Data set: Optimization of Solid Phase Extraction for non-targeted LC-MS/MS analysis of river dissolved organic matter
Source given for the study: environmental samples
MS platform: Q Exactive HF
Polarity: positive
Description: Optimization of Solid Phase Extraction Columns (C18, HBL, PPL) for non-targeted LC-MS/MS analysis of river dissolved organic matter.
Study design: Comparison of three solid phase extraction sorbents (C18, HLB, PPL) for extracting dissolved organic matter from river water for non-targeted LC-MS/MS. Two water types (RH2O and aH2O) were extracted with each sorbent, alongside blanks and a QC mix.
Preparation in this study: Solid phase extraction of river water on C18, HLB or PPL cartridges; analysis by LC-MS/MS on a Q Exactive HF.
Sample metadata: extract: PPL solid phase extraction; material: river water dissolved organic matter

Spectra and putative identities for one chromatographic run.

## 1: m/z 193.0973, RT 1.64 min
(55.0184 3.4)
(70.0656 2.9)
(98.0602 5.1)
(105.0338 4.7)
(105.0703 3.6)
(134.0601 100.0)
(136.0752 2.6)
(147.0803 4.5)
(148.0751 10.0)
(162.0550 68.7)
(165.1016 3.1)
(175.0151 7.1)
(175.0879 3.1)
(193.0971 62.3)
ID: Ion C10H13N2O2+, likely [M+H]+ of C10H12N2O2; structure open.
Peaks:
98.0602 C5H8NO+ (C5H5NO lost)
105.0338 C7H5O+ (C3H8N2O lost)
134.0601 C8H8NO+ (C2H5NO lost)
148.0751 C9H10NO+ (CH3NO lost)
162.0550 C9H8NO2+ (CH5N lost)
193.0971 C10H13N2O2+ (precursor)

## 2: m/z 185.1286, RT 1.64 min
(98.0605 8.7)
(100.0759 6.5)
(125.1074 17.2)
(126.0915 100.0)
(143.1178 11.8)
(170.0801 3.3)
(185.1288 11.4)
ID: The ion is C9H17N2O2+. Class: Pyrrolidines.
Peaks:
98.0605 C5H8NO+ (C4H9NO lost)
100.0759 C5H10NO+ (C4H7NO lost)
125.1074 C7H13N2+ (C2H4O2 lost)
126.0915 C7H12NO+ (C2H5NO lost)
143.1178 C7H15N2O+ (C2H2O lost)
185.1288 C9H17N2O2+ (precursor)

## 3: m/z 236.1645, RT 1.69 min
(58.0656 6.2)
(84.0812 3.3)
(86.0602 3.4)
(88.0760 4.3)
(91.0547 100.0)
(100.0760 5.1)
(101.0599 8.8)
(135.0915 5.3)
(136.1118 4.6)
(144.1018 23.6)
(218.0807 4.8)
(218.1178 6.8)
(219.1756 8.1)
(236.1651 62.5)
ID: The ion is C14H22NO2+.
Peaks:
58.0656 C3H8N+
88.0760 C4H10NO+
91.0547 C7H7+
100.0760 C5H10NO+
101.0599 C5H9O2+
136.1118 C9H14N+
144.1018 C7H14NO2+ (C7H8 lost)
236.1651 C14H22NO2+ (precursor)

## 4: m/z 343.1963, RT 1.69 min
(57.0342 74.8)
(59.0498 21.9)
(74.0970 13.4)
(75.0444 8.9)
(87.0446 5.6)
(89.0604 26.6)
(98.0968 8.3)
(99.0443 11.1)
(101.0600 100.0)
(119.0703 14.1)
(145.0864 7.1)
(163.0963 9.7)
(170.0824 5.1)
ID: Ion C14H31O9+, likely [M+H]+ of C14H30O9; structure open.
Peaks:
57.0342 C3H5O+
59.0498 C3H7O+
75.0444 C3H7O2+
87.0446 C4H7O2+
89.0604 C4H9O2+
99.0443 C5H7O2+
101.0600 C5H9O2+
119.0703 C5H11O3+
145.0864 C7H13O3+
163.0963 C7H15O4+

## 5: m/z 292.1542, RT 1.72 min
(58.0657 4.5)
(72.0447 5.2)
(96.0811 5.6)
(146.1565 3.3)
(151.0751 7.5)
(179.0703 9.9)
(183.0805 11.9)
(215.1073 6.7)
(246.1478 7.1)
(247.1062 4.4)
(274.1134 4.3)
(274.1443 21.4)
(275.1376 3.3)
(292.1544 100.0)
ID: Ion C16H22NO4+, likely [M+H]+ of C16H21NO4; structure open.
Peaks:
58.0657 C3H8N+
72.0447 C3H6NO+
96.0811 C6H10N+
151.0751 C9H11O2+
179.0703 C10H11O3+
183.0805 C13H11O+
215.1073 C14H15O2+ (C2H7NO2 lost)
274.1443 C16H20NO3+ (H2O lost)
292.1544 C16H22NO4+ (precursor)

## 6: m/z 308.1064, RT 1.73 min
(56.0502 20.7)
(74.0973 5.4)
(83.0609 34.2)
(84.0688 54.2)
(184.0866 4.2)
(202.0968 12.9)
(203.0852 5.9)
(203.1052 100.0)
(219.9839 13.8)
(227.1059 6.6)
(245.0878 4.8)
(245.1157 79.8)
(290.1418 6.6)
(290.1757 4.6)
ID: No confident match or formula.

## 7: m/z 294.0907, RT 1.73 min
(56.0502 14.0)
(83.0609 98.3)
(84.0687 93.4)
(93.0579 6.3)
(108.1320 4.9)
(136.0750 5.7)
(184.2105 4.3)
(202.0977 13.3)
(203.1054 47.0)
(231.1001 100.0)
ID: Ion C13H16N3O3S+, likely [M+H]+ of C13H15N3O3S; structure open.
Peaks:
56.0502 C3H6N+
83.0609 C4H7N2+
136.0750 C8H10NO+
202.0977 C11H12N3O+ (C2H4O2S lost)
203.1054 C11H13N3O+•
231.1001 C12H13N3O2+•

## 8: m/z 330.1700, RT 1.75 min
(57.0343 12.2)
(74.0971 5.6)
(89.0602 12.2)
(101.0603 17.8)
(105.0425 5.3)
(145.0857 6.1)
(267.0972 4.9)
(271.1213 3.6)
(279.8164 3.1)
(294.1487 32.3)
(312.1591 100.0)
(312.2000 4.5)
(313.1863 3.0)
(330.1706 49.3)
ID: Ion C19H24NO4+, likely [M+H]+ of C19H23NO4; structure open.
Peaks:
57.0343 C3H5O+
74.0971 C4H12N+
101.0603 C5H9O2+
145.0857 C7H13O3+
294.1487 C19H20NO2+ (2 H2O lost)
312.1591 C19H22NO3+ (H2O lost)
330.1706 C19H24NO4+ (precursor)
Ranked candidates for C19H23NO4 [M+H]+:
Naloxol, C=CCN1CCC23c4c5ccc(O)c4OC2C(O)CCC3(O)C1C5, p=24%
C=CCN1CC2Cc3ccc(O)c4c3C3(C1)C(O4)C(O)CCC23O, p=6%
C=CCN1CCC23C4=C5CC(=O)C(O)=C4OC2CCCC3(O)C1C5, p=4%
C=CCN1CCC23CC(=O)CCC2(O)C1Cc1ccc(O)c(O)c13, p=4%
Oc1ccc2c3c1OC1C(O)CCC4(O)C(C2)N(C2CC2)CCC314, p=3%
none of these, p=59%

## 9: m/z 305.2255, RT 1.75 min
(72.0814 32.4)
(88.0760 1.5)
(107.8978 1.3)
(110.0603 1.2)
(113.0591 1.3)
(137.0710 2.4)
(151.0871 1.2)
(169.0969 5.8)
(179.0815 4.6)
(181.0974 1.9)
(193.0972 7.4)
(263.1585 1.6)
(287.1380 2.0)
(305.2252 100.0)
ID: No confident match or formula.

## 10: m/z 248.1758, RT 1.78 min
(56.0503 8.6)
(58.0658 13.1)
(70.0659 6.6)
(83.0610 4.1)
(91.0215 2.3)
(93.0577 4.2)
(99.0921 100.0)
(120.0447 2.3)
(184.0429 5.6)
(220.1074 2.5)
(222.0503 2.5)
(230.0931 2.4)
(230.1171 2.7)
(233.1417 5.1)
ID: Ion C14H22N3O+, likely [M+H]+ of C14H21N3O; structure open.
Peaks:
56.0503 C3H6N+
58.0658 C3H8N+
70.0659 C4H8N+
83.0610 C4H7N2+
99.0921 C5H11N2+
Ranked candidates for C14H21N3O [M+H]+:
N-(2,6-dimethylphenyl)-2-piperazin-1-ylacetamide, Cc1cccc(C)c1NC(=O)CN1CCNCC1, p=49%
none of these, p=51%

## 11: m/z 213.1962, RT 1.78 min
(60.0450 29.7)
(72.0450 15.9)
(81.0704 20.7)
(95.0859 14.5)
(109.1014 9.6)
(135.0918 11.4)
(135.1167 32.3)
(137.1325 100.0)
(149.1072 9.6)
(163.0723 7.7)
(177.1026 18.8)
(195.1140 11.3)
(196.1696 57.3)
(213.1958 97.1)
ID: The ion is C12H25N2O+.
Peaks:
60.0450 C2H6NO+
72.0450 C3H6NO+
81.0704 C6H9+
95.0859 C7H11+
109.1014 C8H13+
135.1167 C10H15+ (C2H10N2O lost)
137.1325 C10H17+ (C2H8N2O lost)
196.1696 C12H22NO+ (NH3 lost)
213.1958 C12H25N2O+ (precursor)

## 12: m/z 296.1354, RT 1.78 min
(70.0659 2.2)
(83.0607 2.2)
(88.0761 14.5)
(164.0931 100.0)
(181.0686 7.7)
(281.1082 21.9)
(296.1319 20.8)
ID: Ion C12H18N5O4+, likely [M+H]+ of C12H17N5O4; structure open.
Peaks:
88.0761 C4H10NO+
164.0931 C7H10N5+
Ranked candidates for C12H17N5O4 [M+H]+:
N6,N6-Dimethyladenosine, CN(C)c1ncnc2c1ncn2C1OC(CO)C(O)C1O, p=20%
n6-ethyladenosine, CCNc1ncnc2c1ncn2C1OC(CO)C(O)C1O, p=7%
none of these, p=73%

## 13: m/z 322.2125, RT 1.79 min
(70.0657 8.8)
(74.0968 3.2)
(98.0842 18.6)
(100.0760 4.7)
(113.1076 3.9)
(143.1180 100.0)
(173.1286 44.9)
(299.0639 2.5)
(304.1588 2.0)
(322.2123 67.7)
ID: Level 2: O-Desarylranolazine | C17H27N3O3 | [M+H]+ | Cc1cccc(C)c1NC(=O)CN1CCN(CC(O)CO)CC1.
Peaks:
70.0657 C4H8N+
100.0760 C5H10NO+
113.1076 C6H13N2+
143.1180 C7H15N2O+
173.1286 C8H17N2O2+ (*CN1CCN(CC(O)CO)CC1)
322.2123 C17H28N3O3+ (precursor)

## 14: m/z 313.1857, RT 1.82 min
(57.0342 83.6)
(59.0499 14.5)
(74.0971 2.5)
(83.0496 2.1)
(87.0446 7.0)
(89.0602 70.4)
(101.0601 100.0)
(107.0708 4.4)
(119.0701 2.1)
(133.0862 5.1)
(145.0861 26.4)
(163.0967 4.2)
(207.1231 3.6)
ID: Ion C13H29O8+, likely [M+H]+ of C13H28O8; structure open. Class: Glycerolipids.
Peaks:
57.0342 C3H5O+
59.0499 C3H7O+
87.0446 C4H7O2+
89.0602 C4H9O2+
101.0601 C5H9O2+
107.0708 C4H11O3+
133.0862 C6H13O3+
145.0861 C7H13O3+
163.0967 C7H15O4+
Ranked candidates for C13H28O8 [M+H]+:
OCCOCCOCCOCC(O)COCCOCCO (in silico), p=13%
OCCOCCOCCOCC(CO)OCCOCCO, p=8%
OCCOCCOCC(COCCO)OCCOCCO, p=4%
pentaerythritol ethoxylate (3/4 EO/OH), OCCOCC(COCCO)(COCCO)COCCO, p=3%
none of these, p=72%

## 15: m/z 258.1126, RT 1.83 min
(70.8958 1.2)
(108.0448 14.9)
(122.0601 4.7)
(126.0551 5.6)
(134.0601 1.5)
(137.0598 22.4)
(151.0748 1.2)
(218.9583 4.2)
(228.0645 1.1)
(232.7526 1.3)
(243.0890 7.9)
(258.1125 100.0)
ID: Ion C15H16NO3+, likely [M+H]+ of C15H15NO3; structure open.
Peaks:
108.0448 C6H6NO+
122.0601 C7H8NO+
126.0551 C6H8NO2+
134.0601 C8H8NO+
137.0598 C8H9O2+
151.0748 C9H11O2+
243.0890 C14H13NO3+•
258.1125 C15H16NO3+ (precursor)

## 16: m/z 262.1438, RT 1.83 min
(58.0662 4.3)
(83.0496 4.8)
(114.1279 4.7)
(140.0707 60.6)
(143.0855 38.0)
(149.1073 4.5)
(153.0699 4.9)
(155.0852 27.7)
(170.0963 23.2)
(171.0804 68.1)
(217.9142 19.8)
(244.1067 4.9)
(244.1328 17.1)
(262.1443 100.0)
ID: The ion is C15H20NO3+.
Peaks:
58.0662 C3H8N+
83.0496 C5H7O+
114.1279 C7H16N+
140.0707 C7H10NO2+
143.0855 C11H11+
153.0699 C12H9+
155.0852 C12H11+
170.0963 C12H12N+ (C3H8O3 lost)
171.0804 C12H11O+ (C3H9NO2 lost)
244.1328 C15H18NO2+ (H2O lost)
262.1443 C15H20NO3+ (precursor)

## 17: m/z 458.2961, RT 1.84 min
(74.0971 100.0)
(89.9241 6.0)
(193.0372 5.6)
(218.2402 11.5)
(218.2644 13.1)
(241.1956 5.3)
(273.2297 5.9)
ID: No annotation.

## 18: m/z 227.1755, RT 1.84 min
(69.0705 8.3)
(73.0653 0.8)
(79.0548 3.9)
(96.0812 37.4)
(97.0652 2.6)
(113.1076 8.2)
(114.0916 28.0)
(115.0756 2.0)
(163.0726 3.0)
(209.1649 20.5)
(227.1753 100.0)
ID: The ion is C12H23N2O2+.
Peaks:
69.0705 C5H9+
79.0548 C6H7+
96.0812 C6H10N+
97.0652 C6H9O+
113.1076 C6H13N2+
114.0916 C6H12NO+
115.0756 C6H11O2+
209.1649 C12H21N2O+ (H2O lost)
227.1753 C12H23N2O2+ (precursor)

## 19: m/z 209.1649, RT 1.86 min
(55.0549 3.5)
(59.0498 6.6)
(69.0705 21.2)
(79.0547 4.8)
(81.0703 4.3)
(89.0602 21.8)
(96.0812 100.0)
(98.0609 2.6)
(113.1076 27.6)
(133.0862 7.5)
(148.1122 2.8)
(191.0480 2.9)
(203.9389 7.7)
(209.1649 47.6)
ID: The ion is C12H21N2O+.
Peaks:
59.0498 C3H7O+
69.0705 C5H9+
79.0547 C6H7+
81.0703 C6H9+
96.0812 C6H10N+
113.1076 C6H13N2+ (C6H8O lost)
209.1649 C12H21N2O+ (precursor)

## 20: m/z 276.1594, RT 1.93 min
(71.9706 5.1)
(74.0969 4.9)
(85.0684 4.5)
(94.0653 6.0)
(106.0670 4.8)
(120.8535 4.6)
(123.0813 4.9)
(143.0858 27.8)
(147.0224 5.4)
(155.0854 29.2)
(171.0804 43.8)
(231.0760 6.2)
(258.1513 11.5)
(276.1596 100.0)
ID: The ion is C16H22NO3+.
Peaks:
74.0969 C4H12N+
94.0653 C6H8N+
123.0813 C8H11O+
143.0858 C11H11+
155.0854 C12H11+
171.0804 C12H11O+
276.1596 C16H22NO3+ (precursor)

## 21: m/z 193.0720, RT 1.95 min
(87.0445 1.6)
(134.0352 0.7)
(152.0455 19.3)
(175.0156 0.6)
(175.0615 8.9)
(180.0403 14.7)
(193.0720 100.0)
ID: The ion is C8H9N4O2+.
Peaks:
87.0445 C4H7O2+
152.0455 C6H6N3O2+ (C2H3N lost)
175.0615 C8H7N4O+ (H2O lost)
193.0720 C8H9N4O2+ (precursor)

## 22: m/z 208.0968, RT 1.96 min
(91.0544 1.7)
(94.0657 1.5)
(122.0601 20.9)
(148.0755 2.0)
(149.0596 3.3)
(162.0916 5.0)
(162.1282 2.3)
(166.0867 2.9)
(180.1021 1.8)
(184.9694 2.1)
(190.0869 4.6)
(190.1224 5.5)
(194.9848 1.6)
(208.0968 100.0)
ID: Ion C11H14NO3+, likely [M+H]+ of C11H13NO3; structure open.
Peaks:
91.0544 C7H7+
94.0657 C6H8N+
122.0601 C7H8NO+ (C4H6O2 lost)
148.0755 C9H10NO+ (C2H4O2 lost)
149.0596 C9H9O2+ (C2H5NO lost)
162.0916 C10H12NO+ (CH2O2 lost)
166.0867 C9H12NO2+ (C2H2O lost)
180.1021 C10H14NO2+ (CO lost)
190.0869 C11H12NO2+ (H2O lost)
208.0968 C11H14NO3+ (precursor)

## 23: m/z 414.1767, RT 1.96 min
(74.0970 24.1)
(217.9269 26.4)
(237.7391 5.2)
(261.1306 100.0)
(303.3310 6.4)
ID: Unassigned.

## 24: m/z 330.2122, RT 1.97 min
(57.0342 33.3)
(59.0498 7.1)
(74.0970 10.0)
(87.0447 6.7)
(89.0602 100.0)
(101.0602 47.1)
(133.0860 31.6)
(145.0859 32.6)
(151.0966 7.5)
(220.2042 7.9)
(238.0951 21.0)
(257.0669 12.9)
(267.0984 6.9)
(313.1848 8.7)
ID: Ion C13H32NO8+, likely [M+NH4]+ of C13H28O8; structure open. Class: Glycerolipids.
Peaks:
57.0342 C3H5O+
59.0498 C3H7O+
87.0447 C4H7O2+
89.0602 C4H9O2+
101.0602 C5H9O2+
133.0860 C6H13O3+
145.0859 C7H13O3+
151.0966 C6H15O4+
Ranked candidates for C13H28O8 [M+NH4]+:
OCCOCCOCCOCC(O)COCCOCCO (in silico), p=16%
OCCOCCOCCOCC(CO)OCCOCCO, p=4%
pentaerythritol ethoxylate (3/4 EO/OH), OCCOCC(COCCO)(COCCO)COCCO, p=3%
none of these, p=77%

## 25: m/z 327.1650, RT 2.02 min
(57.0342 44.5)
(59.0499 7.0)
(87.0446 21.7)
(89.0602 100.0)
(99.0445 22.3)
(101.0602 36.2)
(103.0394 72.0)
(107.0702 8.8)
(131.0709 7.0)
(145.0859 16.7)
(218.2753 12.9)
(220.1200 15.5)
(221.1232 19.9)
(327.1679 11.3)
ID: Ion C13H27O9+, likely [M+H]+ of C13H26O9; structure open.
Peaks:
57.0342 C3H5O+
59.0499 C3H7O+
87.0446 C4H7O2+
89.0602 C4H9O2+
99.0445 C5H7O2+
101.0602 C5H9O2+
103.0394 C4H7O3+
107.0702 C4H11O3+
131.0709 C6H11O3+
145.0859 C7H13O3+
327.1679 C13H27O9+ (precursor)

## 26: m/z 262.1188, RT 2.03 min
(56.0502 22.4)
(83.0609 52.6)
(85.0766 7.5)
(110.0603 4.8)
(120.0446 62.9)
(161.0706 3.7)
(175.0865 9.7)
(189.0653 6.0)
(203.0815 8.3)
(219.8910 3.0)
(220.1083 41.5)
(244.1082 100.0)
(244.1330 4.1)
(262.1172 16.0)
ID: Ion C13H16N3O3+, likely [M+H]+ of C13H15N3O3; structure open. Class: Azoles.
Peaks:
56.0502 C3H6N+
83.0609 C4H7N2+
85.0766 C4H9N2+
110.0603 C6H8NO+
120.0446 C7H6NO+
175.0865 C10H11N2O+ (C3H5NO2 lost)
189.0653 C10H9N2O2+ (C3H7NO lost)
203.0815 C11H11N2O2+ (C2H5NO lost)
220.1083 C11H14N3O2+ (C2H2O lost)
244.1082 C13H14N3O2+ (H2O lost)
262.1172 C13H16N3O3+ (precursor)
Ranked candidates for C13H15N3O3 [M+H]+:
CC(=O)Nc1c(C)n(C)n(-c2cccc(O)c2)c1=O (in silico), p=12%
CC(=O)Nc1c(C)n(C)n(-c2ccccc2O)c1=O (in silico), p=5%
none of these, p=83%

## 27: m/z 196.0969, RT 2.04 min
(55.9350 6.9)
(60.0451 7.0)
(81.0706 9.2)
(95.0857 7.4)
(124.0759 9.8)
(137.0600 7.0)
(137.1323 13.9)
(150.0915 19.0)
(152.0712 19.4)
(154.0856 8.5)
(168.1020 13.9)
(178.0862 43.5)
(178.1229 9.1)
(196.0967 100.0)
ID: The ion is C10H14NO3+.
Peaks:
60.0451 C2H6NO+
81.0706 C6H9+
95.0857 C7H11+
124.0759 C7H10NO+ (C3H4O2 lost)
137.0600 C8H9O2+ (C2H5NO lost)
150.0915 C9H12NO+ (CH2O2 lost)
152.0712 C8H10NO2+ (C2H4O lost)
154.0856 C8H12NO2+ (C2H2O lost)
168.1020 C9H14NO2+ (CO lost)
178.0862 C10H12NO2+ (H2O lost)
196.0967 C10H14NO3+ (precursor)

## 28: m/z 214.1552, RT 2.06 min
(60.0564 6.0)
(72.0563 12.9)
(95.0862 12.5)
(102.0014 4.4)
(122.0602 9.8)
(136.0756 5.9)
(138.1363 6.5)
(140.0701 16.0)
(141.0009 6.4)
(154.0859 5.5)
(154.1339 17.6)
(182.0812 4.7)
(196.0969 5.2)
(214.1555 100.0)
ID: The ion is C10H20N3O2+. Another ion of the same compound would help confirm this.
Peaks:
95.0862 C7H11+
122.0602 C7H8NO+ (C3H12N2O lost)
136.0756 C8H10NO+ (C2H10N2O lost)
140.0701 C7H10NO2+ (C3H10N2 lost)
154.0859 C8H12NO2+ (C2H8N2 lost)
154.1339 C8H16N3+ (C2H4O2 lost)
214.1555 C10H20N3O2+ (precursor)

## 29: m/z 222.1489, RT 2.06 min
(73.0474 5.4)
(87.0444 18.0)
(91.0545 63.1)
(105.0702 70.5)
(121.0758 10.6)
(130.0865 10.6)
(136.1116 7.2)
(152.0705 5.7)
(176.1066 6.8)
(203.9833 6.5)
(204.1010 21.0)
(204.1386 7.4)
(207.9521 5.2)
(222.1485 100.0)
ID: The ion is C13H20NO2+.
Peaks:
87.0444 C4H7O2+
91.0545 C7H7+
105.0702 C8H9+
130.0865 C6H12NO2+ (C7H8 lost)
136.1116 C9H14N+ (C4H6O2 lost)
152.0705 C8H10NO2+ (C5H10 lost)
176.1066 C11H14NO+ (C2H6O lost)
204.1386 C13H18NO+ (H2O lost)
222.1485 C13H20NO2+ (precursor)

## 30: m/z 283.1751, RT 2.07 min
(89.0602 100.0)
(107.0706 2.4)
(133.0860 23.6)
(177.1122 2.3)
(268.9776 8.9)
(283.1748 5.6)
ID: The ion is C12H27O7+. Class: Organooxygen compounds.
Peaks:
89.0602 C4H9O2+
133.0860 C6H13O3+
283.1748 C12H27O7+ (precursor)

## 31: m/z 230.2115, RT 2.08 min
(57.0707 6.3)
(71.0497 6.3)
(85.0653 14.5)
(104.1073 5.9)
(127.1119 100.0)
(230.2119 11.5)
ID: The ion is C13H28NO2+.
Peaks:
57.0707 C4H9+
71.0497 C4H7O+
85.0653 C5H9O+
104.1073 C5H14NO+
127.1119 C8H15O+
230.2119 C13H28NO2+ (precursor)

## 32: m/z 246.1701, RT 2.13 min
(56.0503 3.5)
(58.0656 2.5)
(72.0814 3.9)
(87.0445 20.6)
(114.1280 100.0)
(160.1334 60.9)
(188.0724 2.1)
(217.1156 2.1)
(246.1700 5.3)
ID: The ion is C12H24NO4+. Class: Carboxylic acids and derivatives.
Peaks:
87.0445 C4H7O2+
114.1280 C7H16N+
160.1334 C8H18NO2+ (C4H6O2 lost)
246.1700 C12H24NO4+ (precursor)

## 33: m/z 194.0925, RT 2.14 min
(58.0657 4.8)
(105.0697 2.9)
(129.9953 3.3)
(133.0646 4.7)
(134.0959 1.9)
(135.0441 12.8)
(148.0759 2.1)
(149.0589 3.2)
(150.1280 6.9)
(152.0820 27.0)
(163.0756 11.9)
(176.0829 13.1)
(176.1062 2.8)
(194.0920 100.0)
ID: The ion is C9H12N3O2+.
Peaks:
58.0657 C3H8N+
105.0697 C8H9+ (CH3N3O2 lost)
135.0441 C8H7O2+ (CH5N3 lost)
149.0589 C7H7N3O+•
152.0820 C7H10N3O+ (C2H2O lost)
176.0829 C9H10N3O+ (H2O lost)
194.0920 C9H12N3O2+ (precursor)
Ranked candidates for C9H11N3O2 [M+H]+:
CC(=O)Nc1cccc(NC(C)=O)n1, p=18%
none of these, p=82%
